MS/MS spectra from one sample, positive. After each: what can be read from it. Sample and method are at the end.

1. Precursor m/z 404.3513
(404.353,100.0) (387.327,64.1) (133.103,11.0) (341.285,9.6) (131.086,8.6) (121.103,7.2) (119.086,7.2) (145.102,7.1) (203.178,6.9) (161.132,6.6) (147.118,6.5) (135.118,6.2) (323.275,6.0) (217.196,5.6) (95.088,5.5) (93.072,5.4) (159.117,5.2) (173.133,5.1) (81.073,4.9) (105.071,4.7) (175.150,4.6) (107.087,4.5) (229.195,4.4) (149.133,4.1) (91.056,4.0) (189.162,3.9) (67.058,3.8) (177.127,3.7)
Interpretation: Precursor ion composition C26H46NO2+; no structure assigned. Eluted at 330 s.
Peaks:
m/z 404.353 C26H46NO2+ precursor
m/z 387.327 C26H43O2+ (loss of NH3)
m/z 341.285 C24H37O+ (loss of C2H9NO)
m/z 323.275 C24H35+ (loss of C2H11NO2)
m/z 229.195 C17H25+ (loss of C9H21NO2)
m/z 217.196 C16H25+ (loss of C10H21NO2)
m/z 177.127 C12H17O+
m/z 173.133 C13H17+
m/z 161.132 C12H17+
m/z 159.117 C12H15+
m/z 149.133 C11H17+
m/z 147.118 C11H15+
m/z 145.102 C11H13+
m/z 135.118 C10H15+
m/z 131.086 C10H11+
m/z 119.086 C9H11+
m/z 107.087 C8H11+
m/z 105.071 C8H9+

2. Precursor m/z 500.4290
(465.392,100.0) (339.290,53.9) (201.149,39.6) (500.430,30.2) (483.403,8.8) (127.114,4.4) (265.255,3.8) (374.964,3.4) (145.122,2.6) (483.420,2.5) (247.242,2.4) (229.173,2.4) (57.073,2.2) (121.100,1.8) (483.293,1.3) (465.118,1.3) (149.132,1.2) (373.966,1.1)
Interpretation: Fragments are those of a diacylglycerol. Mass fits DG 8:0_18:1, C29H54O5, as [M+NH4]+. Double-bond positions are not determined. Eluted at 335 s.
Peaks:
m/z 500.430 C29H58NO5+ precursor
m/z 483.403 C29H55O5+ (loss of NH3)
m/z 465.392 C29H53O4+ (loss of H2O + NH3)
m/z 339.290 C21H39O3+ (loss of C8H19NO2)
m/z 201.149 C11H21O3+

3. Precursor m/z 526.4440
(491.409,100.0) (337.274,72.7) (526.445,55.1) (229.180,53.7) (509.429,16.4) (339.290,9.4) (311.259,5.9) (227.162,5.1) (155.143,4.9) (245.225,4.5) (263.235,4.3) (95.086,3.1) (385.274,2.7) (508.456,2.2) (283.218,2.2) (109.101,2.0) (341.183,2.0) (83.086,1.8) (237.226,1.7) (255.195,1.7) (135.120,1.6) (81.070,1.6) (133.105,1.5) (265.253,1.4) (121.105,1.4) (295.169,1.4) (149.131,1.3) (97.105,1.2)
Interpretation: Head-group and chain ions give diacylglycerol: DG 10:0_18:2, C31H56O5, [M+NH4]+. Chain lengths come from the fragments; sn-positions and double-bond positions are open. Eluted at 342 s.
Peaks:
m/z 526.445 C31H60NO5+ precursor
m/z 491.409 C31H55O4+ (loss of H2O + NH3)
m/z 339.290 C21H39O3+ (loss of C10H21NO2)
m/z 337.274 C21H37O3+ (loss of C10H23NO2)
m/z 311.259 C19H35O3+
m/z 229.180 C13H25O3+
m/z 155.143 C10H19O+

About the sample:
Organism: Mus musculus
Study design: Mice fed a 5% ethanol diet for 10 days were injected with adenovirus expressing shRNA against Bmal1 or a control shRNA (Lacz) to test how Bmal1 knockdown affects liver metabolism. Liver tissue from each group was pooled. Pooled plasma, lipid standards and pooled experiment samples served as QC and standards.
Sample: treatment: 5% ethanol diet, 10 days; method: positive mode; material: liver tissue (pooled); genotype: control (shLacz adenovirus)
Data set: Metabolomics Workbench ST000674 - GNPS - Bmal1-ethanol based diet and liver injury
